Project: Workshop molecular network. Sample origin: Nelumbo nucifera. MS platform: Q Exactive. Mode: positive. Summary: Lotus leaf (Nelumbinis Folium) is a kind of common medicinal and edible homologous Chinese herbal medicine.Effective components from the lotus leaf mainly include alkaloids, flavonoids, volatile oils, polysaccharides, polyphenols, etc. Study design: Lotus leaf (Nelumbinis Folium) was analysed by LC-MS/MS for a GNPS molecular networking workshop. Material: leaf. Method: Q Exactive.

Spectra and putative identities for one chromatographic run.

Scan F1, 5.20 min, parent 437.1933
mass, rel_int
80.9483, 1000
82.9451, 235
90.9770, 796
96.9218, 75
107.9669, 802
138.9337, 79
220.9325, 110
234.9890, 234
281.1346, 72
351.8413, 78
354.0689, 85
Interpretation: Unassigned.

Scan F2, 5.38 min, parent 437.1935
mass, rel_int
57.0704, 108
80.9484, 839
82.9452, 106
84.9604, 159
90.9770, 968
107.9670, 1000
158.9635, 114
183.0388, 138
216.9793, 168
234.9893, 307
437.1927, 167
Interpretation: No confident match or formula.

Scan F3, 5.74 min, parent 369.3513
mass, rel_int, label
57.0706, 269, C4H9+
81.0703, 535, C6H9+
83.0860, 380, C6H11+
95.0858, 608, C7H11+
97.1015, 275, C7H13+
109.1014, 650, C8H13+
123.1169, 363, C9H15+
135.1167, 771, C10H15+
147.1166, 1000, C11H15+
149.1324, 284, C11H17+
161.1322, 949, C12H17+
175.1479, 340, C13H19+ (C14H26 lost)
215.1790, 248, C16H23+ (C11H22 lost)
369.3510, 584, C27H45+ (precursor)
Interpretation: Ion formula C27H45+; adduct and structure open.

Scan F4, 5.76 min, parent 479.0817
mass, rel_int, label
85.0288, 108, C4H5O2+
113.0235, 64, C5H5O3+
303.0493, 1000, C15H11O7+ (C6H8O6 lost)
304.0527, 172, 
Interpretation: Quercetin-3-O-glucuronide, C21H18O13, [M+H]+, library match (level 2). SMILES O=C(O)C1OC(Oc2c(-c3ccc(O)c(O)c3)oc3cc(O)cc(O)c3c2=O)C(O)C(O)C1O Stereochemistry is not determined.

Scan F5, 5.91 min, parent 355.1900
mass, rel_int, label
73.0471, 76, 
81.0703, 71, C6H9+
84.9600, 77, 
90.9770, 118, 
91.0576, 58, 
107.0857, 90, C8H11+
133.0646, 52, C9H9O+
157.0646, 703, C11H9O+ (C11H18O3 lost)
158.0678, 90, 
159.0800, 161, C11H11O+ (C11H16O3 lost)
199.0748, 65, C13H11O2+ (C9H16O2 lost)
253.1581, 1000, C18H21O+ (C4H6O3 lost)
254.1615, 212, 
285.0094, 57, 
Interpretation: Ion C22H27O4+, likely [M+H]+ of C22H26O4; structure open. Likely class: Steroids and steroid derivatives.
Possible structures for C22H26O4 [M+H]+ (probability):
CC(=O)Oc1ccc2c(c1)CCC1C2=CCC2(C)C(OC(C)=O)CCC12 (0.36)
none of these (0.64)

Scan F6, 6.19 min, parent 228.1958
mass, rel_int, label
55.9351, 358, 
67.0548, 398, C5H7+ (C8H19NO2 lost)
69.0705, 556, C5H9+ (C8H17NO2 lost)
81.0704, 554, C6H9+ (C7H17NO2 lost)
83.0859, 712, C6H11+ (C7H15NO2 lost)
84.9601, 692, 
95.0858, 1000, C7H11+ (C6H15NO2 lost)
97.1014, 442, C7H13+ (C6H13NO2 lost)
105.0336, 653, 
109.1014, 838, C8H13+ (C5H13NO2 lost)
113.9637, 444, 
159.0127, 715, 
175.1479, 367, C13H19+ (2 H2O + NH3 lost)
183.9118, 564, 
Interpretation: Ion formula C13H26NO2+; adduct and structure open.

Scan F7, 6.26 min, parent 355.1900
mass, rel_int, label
73.0473, 88, 
81.0704, 71, C6H9+
84.9601, 88, 
90.9768, 71, 
91.0577, 74, 
107.0855, 66, C8H11+
157.0645, 642, C11H9O+ (C11H18O3 lost)
158.0682, 76, 
159.0803, 122, C11H11O+ (C11H16O3 lost)
199.0747, 59, C13H11O2+ (C9H16O2 lost)
253.1581, 1000, C18H21O+ (C4H6O3 lost)
254.1615, 197, 
271.1682, 61, 
285.0086, 48, 
Interpretation: Ion C22H27O4+, likely [M+H]+ of C22H26O4; structure open. Likely class: Steroids and steroid derivatives.
Possible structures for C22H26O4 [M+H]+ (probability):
CC(=O)Oc1ccc2c(c1)CCC1C2=CCC2(C)C(OC(C)=O)CCC12 (0.36)
none of these (0.64)

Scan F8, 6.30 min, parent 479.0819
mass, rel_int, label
85.0288, 105, C4H5O2+
113.0234, 81, C5H5O3+
303.0493, 1000, C15H11O7+ (C6H8O6 lost)
304.0529, 185, 
Interpretation: Quercetin-3-O-glucuronide, O=C(O)C1OC(Oc2c(-c3ccc(O)c(O)c3)oc3cc(O)cc(O)c3c2=O)C(O)C(O)C1O or a close isomer (C21H18O13, [M+H]+).
Possible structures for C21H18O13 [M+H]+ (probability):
Quercetin-3-O-glucuronide, O=C(O)C1OC(Oc2c(-c3ccc(O)c(O)c3)oc3cc(O)cc(O)c3c2=O)C(O)C(O)C1O (0.43)
none of these (0.57)

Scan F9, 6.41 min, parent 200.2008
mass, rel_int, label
55.9351, 169, 
57.0706, 196, C4H9+ (C8H17NO lost)
69.0704, 231, C5H9+ (C7H17NO lost)
72.9377, 218, 
74.0970, 903, 
84.9601, 230, 
88.0761, 157, 
90.9483, 155, 
100.0761, 349, 
102.0916, 149, 
144.9976, 173, 
155.9745, 403, 
177.9561, 320, 
200.2007, 1000, C12H26NO+ (precursor)
Interpretation: Ion formula C12H26NO+; adduct and structure open.

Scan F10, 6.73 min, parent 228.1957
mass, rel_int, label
55.9350, 383, 
67.0549, 410, C5H7+ (C8H19NO2 lost)
69.0704, 472, C5H9+ (C8H17NO2 lost)
81.0704, 627, C6H9+ (C7H17NO2 lost)
83.0860, 611, C6H11+ (C7H15NO2 lost)
84.9601, 408, 
95.0858, 1000, C7H11+ (C6H15NO2 lost)
97.1015, 387, C7H13+ (C6H13NO2 lost)
105.0337, 459, 
109.1013, 851, C8H13+ (C5H13NO2 lost)
113.9638, 455, 
159.0128, 955, 
175.1482, 430, C13H19+ (2 H2O + NH3 lost)
183.9118, 539, 
Interpretation: Ion formula C13H26NO2+; adduct and structure open.

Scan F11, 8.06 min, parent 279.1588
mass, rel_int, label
57.0706, 196, C4H9+
84.9600, 118, 
149.0231, 1000, C8H5O3+ (C8H18O lost)
150.0263, 92, 
174.9001, 46, 
208.8826, 195, 
220.9052, 61, 
226.8933, 228, 
236.8770, 123, 
237.9082, 51, 
248.8998, 158, 
251.8850, 75, 
254.8879, 78, 
266.9104, 53, 
Interpretation: Ion formula C16H23O4+; adduct and structure open. Likely class: Benzene and substituted derivatives.
Possible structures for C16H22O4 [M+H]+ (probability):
Octyl hydrogen phthalate, CCCCCCCCOC(=O)c1ccccc1C(=O)O (0.10)
Diisobutyl phthalate, CC(C)COC(=O)c1ccccc1C(=O)OCC(C)C (0.07)
MEHP, CCCCC(CC)COC(=O)c1ccccc1C(=O)O (0.05)
Dibutyl phthalate, CCCCOC(=O)c1ccccc1C(=O)OCCCC (0.04)
none of these (0.74)

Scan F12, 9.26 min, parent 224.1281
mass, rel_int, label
57.0706, 245, C4H9+ (C8H9NO3 lost)
81.0704, 264, C6H9+ (C6H9NO3 lost)
84.0812, 1000, C5H10N+ (C7H8O3 lost)
84.9600, 447, 
85.0288, 268, C4H5O2+ (C8H13NO lost)
93.0702, 233, C7H9+ (C5H9NO3 lost)
95.0858, 253, C7H11+ (C5H7NO3 lost)
113.9637, 263, 
123.1169, 340, C9H15+ (C3H3NO3 lost)
149.0229, 335, 
164.9843, 245, 
165.0546, 460, C9H9O3+ (C3H9N lost)
180.9642, 251, 
224.1277, 581, C12H18NO3+ (precursor)
Interpretation: Ion formula C12H18NO3+; adduct and structure open.

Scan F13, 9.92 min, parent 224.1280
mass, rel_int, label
81.0704, 250, C6H9+ (C6H9NO3 lost)
84.0812, 1000, C5H10N+ (C7H8O3 lost)
84.9601, 517, 
85.0287, 285, C4H5O2+ (C8H13NO lost)
93.0702, 331, C7H9+ (C5H9NO3 lost)
95.0857, 262, C7H11+ (C5H7NO3 lost)
121.0644, 215, C8H9O+ (C4H9NO2 lost)
123.1168, 315, C9H15+ (C3H3NO3 lost)
149.0232, 331, 
164.9844, 226, 
165.0545, 445, C9H9O3+ (C3H9N lost)
180.9643, 279, 
208.9554, 350, 
224.1274, 695, C12H18NO3+ (precursor)
Interpretation: Ion formula C12H18NO3+; adduct and structure open.

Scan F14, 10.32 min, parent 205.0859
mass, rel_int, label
57.0706, 302, C4H9+ (C8H4O3 lost)
72.9377, 101, 
84.9601, 210, 
90.9481, 114, 
113.9638, 113, 
116.0528, 68, 
118.9426, 85, 
128.9506, 177, 
141.9584, 120, 
145.9664, 96, 
149.0231, 1000, C8H5O3+ (C4H8 lost)
150.0265, 115, 
177.9561, 141, 
191.9718, 63, 
Interpretation: Ion formula C12H13O3+; adduct and structure open.
Possible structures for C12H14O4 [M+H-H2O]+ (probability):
Monobutyl phthalate, CCCCOC(=O)c1ccccc1C(=O)O (0.25)
none of these (0.75)

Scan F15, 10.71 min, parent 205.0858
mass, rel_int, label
57.0705, 252, C4H9+ (C8H4O3 lost)
72.9376, 97, 
84.9601, 225, 
90.9479, 99, 
113.9638, 97, 
116.0529, 58, 
118.9427, 74, 
128.9507, 121, 
141.9585, 88, 
145.9663, 111, 
149.0231, 1000, C8H5O3+ (C4H8 lost)
150.0263, 94, 
177.9561, 129, 
191.9716, 90, 
Interpretation: Ion formula C12H13O3+; adduct and structure open.
Possible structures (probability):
Monobutyl phthalate, CCCCOC(=O)c1ccccc1C(=O)O as [M+H-H2O]+ (0.25)
3-ethyl-2,3-dihydrofuro[2,3-h][1,4]benzodioxine, CCC1COc2c(ccc3occc23)O1 as [M+H]+ (0.03)
none of these (0.72)

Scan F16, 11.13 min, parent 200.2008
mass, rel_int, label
57.0705, 147, C4H9+ (C8H17NO lost)
69.0704, 219, C5H9+ (C7H17NO lost)
74.0969, 1000, 
81.0703, 187, C6H9+ (C6H17NO lost)
83.0859, 155, C6H11+ (C6H15NO lost)
84.9600, 203, 
100.0759, 314, 
102.0915, 148, 
144.9972, 320, 
155.9744, 565, 
156.9825, 164, 
159.9455, 159, 
177.9561, 531, 
200.2006, 919, C12H26NO+ (precursor)
Interpretation: Ion formula C12H26NO+; adduct and structure open.

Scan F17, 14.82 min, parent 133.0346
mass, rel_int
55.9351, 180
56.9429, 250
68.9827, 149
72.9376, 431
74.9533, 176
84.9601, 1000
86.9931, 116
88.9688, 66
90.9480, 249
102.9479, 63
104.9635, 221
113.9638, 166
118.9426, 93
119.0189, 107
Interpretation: No annotation.

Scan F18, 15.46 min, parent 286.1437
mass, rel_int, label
57.0705, 78, 
84.9602, 214, 
107.0494, 1000, C7H7O+ (C10H13NO2 lost)
108.0527, 77, 
137.0594, 156, C8H9O2+ (C9H11NO lost)
143.0490, 145, C10H7O+ (C7H13NO2 lost)
145.0646, 124, C10H9O+ (C7H11NO2 lost)
175.0750, 242, C11H11O2+ (C6H9NO lost)
209.0964, 78, C15H13O+ (C2H7NO2 lost)
237.0911, 193, C16H13O2+ (CH7NO lost)
253.8802, 103, 
269.1168, 735, C17H17O3+ (NH3 lost)
270.1199, 182, 
286.1433, 427, C17H20NO3+ (precursor)
Interpretation: Level 3: C17H19NO3 | [M+H]+ | Coclaurine or isomer | c12cc(OC)c(O)cc1C(Cc1ccc(O)cc1)NCC2

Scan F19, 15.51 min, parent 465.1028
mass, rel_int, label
85.0289, 114, C4H5O2+
97.0288, 44, C5H5O2+
303.0147, 41, 
303.0495, 1000, C15H11O7+ (C6H10O5 lost)
304.0536, 165, 
Interpretation: Putatively Hyperoside (C21H20O12, [M+H]+): O=c1c(OC2OC(CO)C(O)C(O)C2O)c(-c2ccc(O)c(O)c2)oc2cc(O)cc(O)c12 Could also be Isoquercitroside (O=c1c(OC2OC(C(O)CO)C(O)C2O)c(-c2ccc(O)c(O)c2)oc2cc(O)cc(O)c12).

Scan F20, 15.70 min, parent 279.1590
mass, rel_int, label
57.0706, 184, C4H9+
84.9601, 107, 
149.0231, 1000, C8H5O3+ (C8H18O lost)
150.0264, 93, 
208.8831, 76, 
226.8933, 87, 
237.9084, 41, 
248.9000, 104, 
254.8880, 40, 
Interpretation: Ion formula C16H23O4+; adduct and structure open. Likely class: Benzene and substituted derivatives.
Possible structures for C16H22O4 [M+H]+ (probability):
Octyl hydrogen phthalate, CCCCCCCCOC(=O)c1ccccc1C(=O)O (0.19)
Diisobutyl phthalate, CC(C)COC(=O)c1ccccc1C(=O)OCC(C)C (0.08)
MEHP, CCCCC(CC)COC(=O)c1ccccc1C(=O)O (0.07)
Dibutyl phthalate, CCCCOC(=O)c1ccccc1C(=O)OCCCC (0.05)
none of these (0.61)

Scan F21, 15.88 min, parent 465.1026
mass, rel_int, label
74.0969, 49, 
85.0289, 103, C4H5O2+
97.0286, 59, C5H5O2+
303.0146, 41, 
303.0494, 1000, C15H11O7+ (C6H10O5 lost)
304.0524, 156, 
Interpretation: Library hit: Hyperoside; C21H20O12; [M+H]+; O=c1c(OC2OC(CO)C(O)C(O)C2O)c(-c2ccc(O)c(O)c2)oc2cc(O)cc(O)c12. The isomer Isoquercitroside (O=c1c(OC2OC(C(O)CO)C(O)C2O)c(-c2ccc(O)c(O)c2)oc2cc(O)cc(O)c12) fits about as well.

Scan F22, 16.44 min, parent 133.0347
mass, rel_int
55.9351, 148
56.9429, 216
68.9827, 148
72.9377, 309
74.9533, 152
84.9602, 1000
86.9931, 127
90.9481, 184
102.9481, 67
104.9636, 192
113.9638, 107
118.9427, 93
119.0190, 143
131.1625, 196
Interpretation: No confident match or formula.

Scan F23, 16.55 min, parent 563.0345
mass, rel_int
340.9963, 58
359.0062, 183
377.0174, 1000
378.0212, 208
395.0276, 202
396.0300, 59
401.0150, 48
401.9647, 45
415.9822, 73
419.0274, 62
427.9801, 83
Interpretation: Not annotated.

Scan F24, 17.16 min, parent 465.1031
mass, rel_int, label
85.0289, 113, C4H5O2+
303.0494, 1000, C15H11O7+ (C6H10O5 lost)
304.0528, 185, 
Interpretation: Ion formula C21H21O12+; adduct and structure open. Likely class: Flavonoids.

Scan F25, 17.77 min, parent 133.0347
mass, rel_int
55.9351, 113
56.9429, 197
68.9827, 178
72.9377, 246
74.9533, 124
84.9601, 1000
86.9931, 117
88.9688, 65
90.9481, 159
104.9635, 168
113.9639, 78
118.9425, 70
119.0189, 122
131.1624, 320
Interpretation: No annotation.

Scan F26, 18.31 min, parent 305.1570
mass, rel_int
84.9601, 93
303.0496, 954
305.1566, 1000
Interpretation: No annotation.

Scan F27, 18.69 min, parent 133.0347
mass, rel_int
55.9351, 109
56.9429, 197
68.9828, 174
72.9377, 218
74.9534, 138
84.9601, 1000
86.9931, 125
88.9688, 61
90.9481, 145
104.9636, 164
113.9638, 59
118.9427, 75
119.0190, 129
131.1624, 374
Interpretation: Unknown.

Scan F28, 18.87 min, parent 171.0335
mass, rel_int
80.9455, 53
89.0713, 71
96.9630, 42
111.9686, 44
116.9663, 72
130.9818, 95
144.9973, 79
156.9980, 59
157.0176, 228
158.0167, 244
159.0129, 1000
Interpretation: No confident match or formula.

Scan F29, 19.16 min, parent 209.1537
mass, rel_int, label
84.9601, 134, 
95.0495, 138, C6H7O+ (C7H14O lost)
99.0444, 248, C5H7O2+ (C8H14 lost)
109.0650, 1000, C7H9O+ (C6H12O lost)
110.0681, 99, 
131.0015, 211, 
133.1012, 135, C10H13+ (C3H8O2 lost)
149.0121, 250, 
153.0909, 292, C9H13O2+ (C4H8 lost)
163.9765, 91, 
173.1324, 86, C13H17+ (2 H2O lost)
177.0070, 162, 
191.1427, 116, C13H19O+ (H2O lost)
209.1531, 346, C13H21O2+ (precursor)
Interpretation: Ion formula C13H21O2+; adduct and structure open.

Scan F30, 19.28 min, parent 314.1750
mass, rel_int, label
84.9602, 119, 
102.0917, 312, 
107.0494, 811, C7H7O+
121.0649, 87, C8H9O+ (C11H15NO2 lost)
123.1170, 109, 
145.0648, 115, C10H9O+ (C9H15NO2 lost)
151.0750, 118, C9H11O2+ (C10H13NO lost)
157.0648, 129, 
189.0909, 295, C12H13O2+ (C7H11NO lost)
253.1586, 96, 
271.1310, 103, 
283.1324, 916, C18H19O3+ (CH5N lost)
284.1354, 218, 
314.1738, 1000, C19H24NO3+ (precursor)
Interpretation: Formula C19H23NO3, ion [M+H]+. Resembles Armepavine (COc1cc2c(cc1OC)C(Cc1ccc(O)cc1)N(C)CC2) but not peak for peak; possibly an isomer. Class: Isoquinolines and derivatives.

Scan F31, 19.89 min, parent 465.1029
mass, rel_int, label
85.0288, 118, C4H5O2+
303.0494, 1000, C15H11O7+ (C6H10O5 lost)
304.0528, 175, 
Interpretation: Ion formula C21H21O12+; adduct and structure open. Likely class: Flavonoids.

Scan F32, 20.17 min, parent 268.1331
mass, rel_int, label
57.0706, 90, C4H9+
81.0703, 79, C6H9+ (C11H9NO2 lost)
84.9602, 226, 
95.0860, 84, C7H11+ (C10H7NO2 lost)
98.9757, 78, 
191.0849, 156, C15H11+ (C2H7NO2 lost)
219.0801, 958, C16H11O+ (CH7NO lost)
220.0840, 216, 
237.0907, 305, C16H13O2+ (CH5N lost)
237.9079, 171, 
251.1062, 1000, C17H15O2+ (NH3 lost)
252.1096, 217, 
253.8805, 313, 
268.1331, 104, C17H18NO2+ (precursor)
Interpretation: Ion formula C17H18NO2+; adduct and structure open.

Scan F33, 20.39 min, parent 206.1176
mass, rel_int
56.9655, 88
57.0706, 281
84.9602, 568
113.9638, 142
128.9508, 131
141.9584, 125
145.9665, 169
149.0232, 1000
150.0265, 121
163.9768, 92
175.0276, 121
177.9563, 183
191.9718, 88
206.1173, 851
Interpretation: Unknown.
